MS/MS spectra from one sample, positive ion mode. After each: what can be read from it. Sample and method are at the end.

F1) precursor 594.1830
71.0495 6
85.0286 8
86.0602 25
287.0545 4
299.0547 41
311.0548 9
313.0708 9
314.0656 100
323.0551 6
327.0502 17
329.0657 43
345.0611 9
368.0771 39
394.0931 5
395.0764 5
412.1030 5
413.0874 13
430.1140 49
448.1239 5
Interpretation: Composition C27H32NO14+; not identified further. Confidence 0.96. RT = 474 s.
Peak assignments: 71.0495: C4H7O+; 85.0286: C4H5O2+; 86.0602: C4H8NO+; 287.0545: C15H11O6+; 299.0547: C16H11O6+; 311.0548: C17H11O6+; 313.0708: C17H13O6+; 314.0656: C16H12NO6+; 323.0551: C18H11O6+; 327.0502: C17H11O7+; 329.0657: C17H13O7+; 345.0611: C17H13O8+; 368.0771: C19H14NO7+; 412.1030: C21H18NO8+; 413.0874: C21H17O9+; 430.1140: C21H20NO9+; 448.1239: C21H22NO10+

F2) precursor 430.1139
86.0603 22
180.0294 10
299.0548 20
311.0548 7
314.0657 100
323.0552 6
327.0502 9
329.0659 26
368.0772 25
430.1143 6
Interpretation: Tentative composition C21H20NO9+. Confidence 0.79. RT = 476 s.
Peak assignments: 86.0603: C4H8NO+; 180.0294: C8H6NO4+; 299.0548: C16H11O6+; 311.0548: C17H11O6+; 314.0657: C16H12NO6+; 323.0552: C18H11O6+; 327.0502: C17H11O7+; 329.0659: C17H13O7+; 368.0772: C19H14NO7+ loss of C2H6O2; 430.1143: C21H20NO9+ (precursor)

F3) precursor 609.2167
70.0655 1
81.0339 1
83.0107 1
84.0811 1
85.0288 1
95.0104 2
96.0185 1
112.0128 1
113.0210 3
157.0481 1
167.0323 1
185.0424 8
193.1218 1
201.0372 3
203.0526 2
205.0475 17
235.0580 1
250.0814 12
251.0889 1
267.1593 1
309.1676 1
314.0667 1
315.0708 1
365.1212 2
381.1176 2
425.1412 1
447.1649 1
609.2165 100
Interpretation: C27H38NaO14+; most likely C27H38O14 as [M+Na]+. No structure assigned. Confidence 0.99. RT = 478 s.
Peak assignments: 81.0339: C5H5O+; 83.0107: C2H4NaO2+; 85.0288: C4H5O2+; 95.0104: C3H4NaO2+; 113.0210: C3H6NaO3+; 157.0481: C5H10NaO4+; 167.0323: C6H8NaO4+; 185.0424: C6H10NaO5+; 193.1218: C12H17O2+; 201.0372: C6H10NaO6+; 203.0526: C6H12NaO6+; 205.0475: C9H10NaO4+; 235.0580: C10H12NaO5+; 250.0814: C11H15NaO5+•; 251.0889: C11H16NaO5+; 267.1593: C15H23O4+; 309.1676: C15H26NaO5+; 315.0708: C13H15O9+; 365.1212: C16H22NaO8+; 425.1412: C18H26NaO10+; 609.2165: C27H38NaO14+ (precursor)

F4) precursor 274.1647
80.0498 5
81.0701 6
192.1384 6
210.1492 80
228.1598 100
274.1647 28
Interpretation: C13H24NO5+; most likely C13H23NO5 as [M+H]+. No structure assigned. Confidence 0.98. RT = 485 s.
Peak assignments: 80.0498: C5H6N+; 81.0701: C6H9+; 192.1384: C12H18NO+ loss of CH6O4; 210.1492: C12H20NO2+ loss of CH2O2 + H2O; 228.1598: C12H22NO3+ loss of CH2O2; 274.1647: C13H24NO5+ (precursor)

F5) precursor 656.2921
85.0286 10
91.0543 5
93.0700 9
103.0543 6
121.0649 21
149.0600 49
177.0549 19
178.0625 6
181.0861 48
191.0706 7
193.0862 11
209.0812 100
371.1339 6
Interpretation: C31H46NO14+; most likely C31H42O14 as [M+NH4]+. No structure assigned. Confidence 0.98. RT = 487 s.
Peak assignments: 85.0286: C4H5O2+; 91.0543: C7H7+; 93.0700: C7H9+; 103.0543: C8H7+; 121.0649: C8H9O+; 149.0600: C9H9O2+; 177.0549: C10H9O3+; 181.0861: C10H13O3+; 191.0706: C11H11O3+; 193.0862: C11H13O3+; 209.0812: C11H13O4+; 371.1339: C17H23O9+

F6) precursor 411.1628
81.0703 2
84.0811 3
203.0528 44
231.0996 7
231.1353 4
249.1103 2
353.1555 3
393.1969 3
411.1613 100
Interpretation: C18H28NaO9+; most likely C18H28O9 as [M+Na]+. No structure assigned. Confidence 0.96. RT = 487 s.
Ranked candidates for C18H28O9 [M+Na]+: beta-Glucopyranosyl-11-hydroxyjasmonic acid, CC(C=CCC1C(=O)CCC1CC(=O)O)OC1OC(CO)C(O)C(O)C1O 0.10; CC=CC(CC1C(=O)CCC1CC(=O)O)OC1OC(CO)C(O)C(O)C1O 0.08; something else 0.82
Peak assignments: 81.0703: C6H9+; 203.0528: C6H12NaO6+; 231.0996: C12H16NaO3+; 231.1353: C13H20NaO2+; 249.1103: C12H18NaO4+; 411.1613: C18H28NaO9+ (precursor)

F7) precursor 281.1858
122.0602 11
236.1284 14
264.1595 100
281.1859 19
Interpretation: Composition C15H25N2O3+; not identified further. Confidence 0.96. RT = 490 s.
Peak assignments: 122.0602: C7H8NO+; 236.1284: C13H18NO3+ loss of C2H7N; 264.1595: C15H22NO3+ loss of NH3; 281.1859: C15H25N2O3+ (precursor)

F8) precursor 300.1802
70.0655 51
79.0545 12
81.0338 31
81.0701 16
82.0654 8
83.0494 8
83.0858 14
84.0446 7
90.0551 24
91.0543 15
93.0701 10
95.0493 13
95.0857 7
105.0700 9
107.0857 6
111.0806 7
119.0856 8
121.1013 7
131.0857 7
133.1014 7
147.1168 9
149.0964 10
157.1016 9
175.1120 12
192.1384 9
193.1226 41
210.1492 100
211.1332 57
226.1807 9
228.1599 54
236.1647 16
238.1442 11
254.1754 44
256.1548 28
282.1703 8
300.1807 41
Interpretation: Composition C15H26NO5+; not identified further. Confidence 0.99. RT = 492 s.
Peak assignments: 70.0655: C4H8N+; 79.0545: C6H7+; 81.0338: C5H5O+; 81.0701: C6H9+; 82.0654: C5H8N+; 83.0494: C5H7O+; 83.0858: C6H11+; 84.0446: C4H6NO+; 90.0551: C3H8NO2+; 91.0543: C7H7+; 93.0701: C7H9+; 95.0493: C6H7O+; 95.0857: C7H11+; 105.0700: C8H9+; 107.0857: C8H11+; 111.0806: C7H11O+; 119.0856: C9H11+; 131.0857: C10H11+; 133.1014: C10H13+; 147.1168: C11H15+; 149.0964: C10H13O+; 157.1016: C12H13+; 175.1120: C12H15O+; 192.1384: C12H18NO+; 193.1226: C12H17O2+; 210.1492: C12H20NO2+ loss of C3H6O3; 211.1332: C12H19O3+ loss of C3H7NO2; 226.1807: C13H24NO2+ loss of C2H2O3; 228.1599: C12H22NO3+ loss of C3H4O2; 236.1647: C14H22NO2+ loss of CH2O2 + H2O; 238.1442: C13H20NO3+ loss of C2H6O2; 254.1754: C14H24NO3+ loss of CH2O2; 256.1548: C13H22NO4+ loss of C2H4O; 282.1703: C15H24NO4+ loss of H2O; 300.1807: C15H26NO5+ (precursor)

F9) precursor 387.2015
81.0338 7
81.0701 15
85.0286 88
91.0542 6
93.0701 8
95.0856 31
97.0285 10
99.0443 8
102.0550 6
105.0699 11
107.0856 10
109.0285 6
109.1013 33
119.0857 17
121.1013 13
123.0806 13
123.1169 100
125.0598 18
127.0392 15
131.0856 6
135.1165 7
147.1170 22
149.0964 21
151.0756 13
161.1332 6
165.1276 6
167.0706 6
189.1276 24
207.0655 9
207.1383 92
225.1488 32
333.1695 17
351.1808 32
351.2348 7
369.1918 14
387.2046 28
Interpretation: Composition C19H31O8+; not identified further. Confidence 1.00. RT = 493 s.
Peak assignments: 81.0338: C5H5O+; 81.0701: C6H9+; 85.0286: C4H5O2+; 91.0542: C7H7+; 93.0701: C7H9+; 95.0856: C7H11+; 97.0285: C5H5O2+; 99.0443: C5H7O2+; 105.0699: C8H9+; 107.0856: C8H11+; 109.0285: C6H5O2+; 109.1013: C8H13+; 119.0857: C9H11+; 123.0806: C8H11O+; 123.1169: C9H15+; 125.0598: C7H9O2+; 127.0392: C6H7O3+; 131.0856: C10H11+; 135.1165: C10H15+; 147.1170: C11H15+; 149.0964: C10H13O+; 151.0756: C9H11O2+; 161.1332: C12H17+; 165.1276: C11H17O+; 167.0706: C9H11O3+; 189.1276: C13H17O+; 207.0655: C11H11O4+; 207.1383: C13H19O2+; 225.1488: C13H21O3+; 333.1695: C19H25O5+ loss of 3 H2O; 351.1808: C19H27O6+ loss of 2 H2O; 369.1918: C19H29O7+ loss of H2O; 387.2046: C19H31O8+ (precursor)

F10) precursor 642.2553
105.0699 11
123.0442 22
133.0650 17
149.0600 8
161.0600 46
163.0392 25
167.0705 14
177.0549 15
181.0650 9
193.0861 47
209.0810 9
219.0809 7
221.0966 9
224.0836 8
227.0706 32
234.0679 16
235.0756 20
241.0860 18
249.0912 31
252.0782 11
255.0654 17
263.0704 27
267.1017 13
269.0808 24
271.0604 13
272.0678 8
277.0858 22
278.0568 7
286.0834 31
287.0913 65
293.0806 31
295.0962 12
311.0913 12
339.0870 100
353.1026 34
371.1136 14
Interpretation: C33H40NO12+; most likely C33H36O12 as [M+NH4]+. No structure assigned. Confidence 0.95. RT = 495 s.
Peak assignments: 105.0699: C8H9+; 123.0442: C7H7O2+; 133.0650: C9H9O+; 149.0600: C9H9O2+; 161.0600: C10H9O2+; 163.0392: C9H7O3+; 167.0705: C9H11O3+; 177.0549: C10H9O3+; 181.0650: C13H9O+; 193.0861: C11H13O3+; 209.0810: C11H13O4+; 219.0809: C16H11O+; 221.0966: C16H13O+; 227.0706: C14H11O3+; 234.0679: C16H10O2+•; 235.0756: C16H11O2+; 241.0860: C15H13O3+; 249.0912: C17H13O2+; 252.0782: C16H12O3+•; 255.0654: C15H11O4+; 263.0704: C17H11O3+; 267.1017: C17H15O3+; 269.0808: C16H13O4+; 271.0604: C15H11O5+; 277.0858: C18H13O3+; 286.0834: C16H14O5+•; 287.0913: C16H15O5+; 293.0806: C18H13O4+; 295.0962: C18H15O4+; 311.0913: C18H15O5+; 339.0870: C19H15O6+; 353.1026: C20H17O6+; 371.1136: C20H19O7+

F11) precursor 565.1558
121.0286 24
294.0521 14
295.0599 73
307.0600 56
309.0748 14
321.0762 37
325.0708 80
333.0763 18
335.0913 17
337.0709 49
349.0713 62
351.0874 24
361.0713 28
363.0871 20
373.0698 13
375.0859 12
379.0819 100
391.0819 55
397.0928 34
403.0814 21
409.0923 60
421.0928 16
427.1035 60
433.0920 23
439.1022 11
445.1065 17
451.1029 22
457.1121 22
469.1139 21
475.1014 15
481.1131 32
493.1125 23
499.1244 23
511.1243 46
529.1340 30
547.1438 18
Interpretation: Isoschaftoside, C26H28O14, [M+H]+, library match (level 2). SMILES O=c1cc(-c2ccc(O)cc2)oc2c(C3OC(CO)C(O)C(O)C3O)c(O)c(C3OCC(O)C(O)C3O)c(O)c12 The spectrum does not separate it from Schaftoside (O=c1cc(-c2ccc(O)cc2)oc2c(C3OCC(O)C(O)C3O)c(O)c(C3OC(CO)C(O)C(O)C3O)c(O)c12). (Phenylpropanoids and polyketides > Flavonoids). RT = 496 s.
Peak assignments: 121.0286: C7H5O2+; 294.0521: C17H10O5+•; 295.0599: C17H11O5+; 307.0600: C18H11O5+; 309.0748: C18H13O5+; 321.0762: C19H13O5+; 325.0708: C18H13O6+; 335.0913: C20H15O5+; 337.0709: C19H13O6+; 351.0874: C20H15O6+; 397.0928: C21H17O8+; 403.0814: C23H15O7+; 421.0928: C23H17O8+; 427.1035: C22H19O9+; 433.0920: C24H17O8+; 439.1022: C23H19O9+; 451.1029: C24H19O9+; 457.1121: C23H21O10+; 469.1139: C24H21O10+ loss of C2H8O4; 475.1014: C26H19O9+ loss of H10O5; 481.1131: C25H21O10+ loss of CH8O4; 493.1125: C26H21O10+ loss of H8O4; 499.1244: C25H23O11+ loss of CH6O3; 511.1243: C26H23O11+ loss of 3 H2O; 529.1340: C26H25O12+ loss of 2 H2O; 547.1438: C26H27O13+ loss of H2O

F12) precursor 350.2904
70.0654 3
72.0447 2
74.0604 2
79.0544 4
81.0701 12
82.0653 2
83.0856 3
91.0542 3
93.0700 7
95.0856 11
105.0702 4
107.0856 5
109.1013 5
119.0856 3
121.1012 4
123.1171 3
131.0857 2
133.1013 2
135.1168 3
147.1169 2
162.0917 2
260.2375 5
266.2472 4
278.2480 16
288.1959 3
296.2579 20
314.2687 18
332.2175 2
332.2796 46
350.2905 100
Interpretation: C18H40NO5+; most likely C18H39NO5 as [M+H]+. No structure assigned. Confidence 0.97. RT = 496 s.
Peak assignments: 70.0654: C4H8N+; 72.0447: C3H6NO+; 74.0604: C3H8NO+; 79.0544: C6H7+; 81.0701: C6H9+; 82.0653: C5H8N+; 83.0856: C6H11+; 91.0542: C7H7+; 93.0700: C7H9+; 95.0856: C7H11+; 105.0702: C8H9+; 107.0856: C8H11+; 109.1013: C8H13+; 119.0856: C9H11+; 123.1171: C9H15+; 131.0857: C10H11+; 133.1013: C10H13+; 135.1168: C10H15+; 147.1169: C11H15+; 260.2375: C18H30N+ loss of H10O5; 266.2472: C17H32NO+ loss of CH8O4; 278.2480: C18H32NO+ loss of H8O4; 296.2579: C18H34NO2+ loss of 3 H2O; 314.2687: C18H36NO3+ loss of 2 H2O; 332.2796: C18H38NO4+ loss of H2O; 350.2905: C18H40NO5+ (precursor)

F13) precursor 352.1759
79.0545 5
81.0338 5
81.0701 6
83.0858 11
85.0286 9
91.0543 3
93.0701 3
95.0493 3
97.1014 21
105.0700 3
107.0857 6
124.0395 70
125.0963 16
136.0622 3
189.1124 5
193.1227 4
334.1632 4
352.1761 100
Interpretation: Formula C18H25NO6 ([M+H]+), rings plus double bonds: 7. No structure assigned. RT = 497 s.
Peak assignments: 79.0545: C6H7+; 81.0338: C5H5O+; 81.0701: C6H9+; 83.0858: C6H11+; 85.0286: C4H5O2+; 91.0543: C7H7+; 93.0701: C7H9+; 95.0493: C6H7O+; 97.1014: C7H13+; 105.0700: C8H9+; 107.0857: C8H11+; 124.0395: C6H6NO2+; 125.0963: C8H13O+; 189.1124: C9H17O4+; 193.1227: C12H17O2+; 352.1761: C18H26NO6+ (precursor)

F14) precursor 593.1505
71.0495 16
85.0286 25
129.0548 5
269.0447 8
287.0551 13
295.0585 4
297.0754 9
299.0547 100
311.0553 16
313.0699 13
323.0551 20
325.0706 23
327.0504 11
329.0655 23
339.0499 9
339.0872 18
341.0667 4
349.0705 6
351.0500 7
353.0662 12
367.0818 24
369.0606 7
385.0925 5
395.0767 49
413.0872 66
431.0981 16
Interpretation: Composition C27H29O15+; not identified further. Likely class: Flavonoids. Confidence 1.00. RT = 498 s.
Peak assignments: 71.0495: C4H7O+; 85.0286: C4H5O2+; 129.0548: C6H9O3+; 269.0447: C15H9O5+; 287.0551: C15H11O6+; 297.0754: C17H13O5+; 299.0547: C16H11O6+; 311.0553: C17H11O6+; 313.0699: C17H13O6+; 323.0551: C18H11O6+; 325.0706: C18H13O6+; 327.0504: C17H11O7+; 329.0655: C17H13O7+; 339.0499: C18H11O7+; 339.0872: C19H15O6+; 341.0667: C18H13O7+; 349.0705: C20H13O6+; 351.0500: C19H11O7+; 353.0662: C19H13O7+; 367.0818: C20H15O7+; 369.0606: C19H13O8+; 385.0925: C20H17O8+; 395.0767: C21H15O8+; 413.0872: C21H17O9+; 431.0981: C21H19O10+

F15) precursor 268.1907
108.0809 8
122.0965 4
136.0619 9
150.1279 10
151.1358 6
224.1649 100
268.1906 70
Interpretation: Composition C15H26NO3+; not identified further. Confidence 0.96. RT = 501 s.
Peak assignments: 108.0809: C7H10N+; 122.0965: C8H12N+; 150.1279: C10H16N+; 224.1649: C13H22NO2+ loss of C2H4O; 268.1906: C15H26NO3+ (precursor)

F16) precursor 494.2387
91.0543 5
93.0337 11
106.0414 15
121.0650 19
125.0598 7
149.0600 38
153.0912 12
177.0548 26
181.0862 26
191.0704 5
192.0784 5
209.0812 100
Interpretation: C25H36NO9+; most likely C25H32O9 as [M+NH4]+. No structure assigned. Confidence 0.98. RT = 501 s.
Ranked candidates for C25H32O9 [M+NH4]+: COc1cc(C(OC(C)=O)C(C)Oc2c(OC)cc(C=CCO)cc2OC)cc(OC)c1OC 0.12; something else 0.88
Peak assignments: 91.0543: C7H7+; 93.0337: C6H5O+; 106.0414: C7H6O+•; 121.0650: C8H9O+; 125.0598: C7H9O2+; 149.0600: C9H9O2+; 153.0912: C9H13O2+; 177.0548: C10H9O3+; 181.0862: C10H13O3+; 191.0704: C11H11O3+; 209.0812: C11H13O4+

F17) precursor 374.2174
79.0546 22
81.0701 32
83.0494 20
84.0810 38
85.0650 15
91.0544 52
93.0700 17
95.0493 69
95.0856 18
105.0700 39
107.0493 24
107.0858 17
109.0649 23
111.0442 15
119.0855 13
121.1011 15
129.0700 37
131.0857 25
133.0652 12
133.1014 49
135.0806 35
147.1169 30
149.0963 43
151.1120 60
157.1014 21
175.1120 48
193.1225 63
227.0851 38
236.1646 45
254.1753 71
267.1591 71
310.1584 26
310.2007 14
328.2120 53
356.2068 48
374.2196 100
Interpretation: C18H32NO7+; most likely C18H31NO7 as [M+H]+. No structure assigned. Confidence 0.84. RT = 502 s.
Peak assignments: 79.0546: C6H7+; 81.0701: C6H9+; 83.0494: C5H7O+; 84.0810: C5H10N+; 85.0650: C5H9O+; 91.0544: C7H7+; 93.0700: C7H9+; 95.0493: C6H7O+; 95.0856: C7H11+; 105.0700: C8H9+; 107.0493: C7H7O+; 107.0858: C8H11+; 109.0649: C7H9O+; 111.0442: C6H7O2+; 119.0855: C9H11+; 129.0700: C10H9+; 131.0857: C10H11+; 133.0652: C9H9O+; 133.1014: C10H13+; 135.0806: C9H11O+; 147.1169: C11H15+; 149.0963: C10H13O+; 151.1120: C10H15O+; 157.1014: C12H13+; 175.1120: C12H15O+; 193.1225: C12H17O2+; 236.1646: C14H22NO2+; 254.1753: C14H24NO3+; 267.1591: C15H23O4+; 310.2007: C17H28NO4+ loss of CH2O2 + H2O; 328.2120: C17H30NO5+ loss of CH2O2; 356.2068: C18H30NO6+ loss of H2O; 374.2196: C18H32NO7+ (precursor)

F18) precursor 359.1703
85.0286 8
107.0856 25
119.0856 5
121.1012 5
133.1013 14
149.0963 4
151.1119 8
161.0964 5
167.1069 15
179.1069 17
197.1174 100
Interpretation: C17H27O8+; most likely C17H26O8 as [M+H]+. No structure assigned. Confidence 0.99. RT = 505 s.
Peak assignments: 85.0286: C4H5O2+; 107.0856: C8H11+; 119.0856: C9H11+; 133.1013: C10H13+; 149.0963: C10H13O+; 151.1119: C10H15O+; 161.0964: C11H13O+; 167.1069: C10H15O2+; 179.1069: C11H15O2+; 197.1174: C11H17O3+

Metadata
Source given for the study: Solanum lycopersicum
Instrument: Q Exactive
Extract: methanol-water (1:1)
Method: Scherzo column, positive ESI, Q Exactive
Data set: Tomato Endophyte Positive Mode
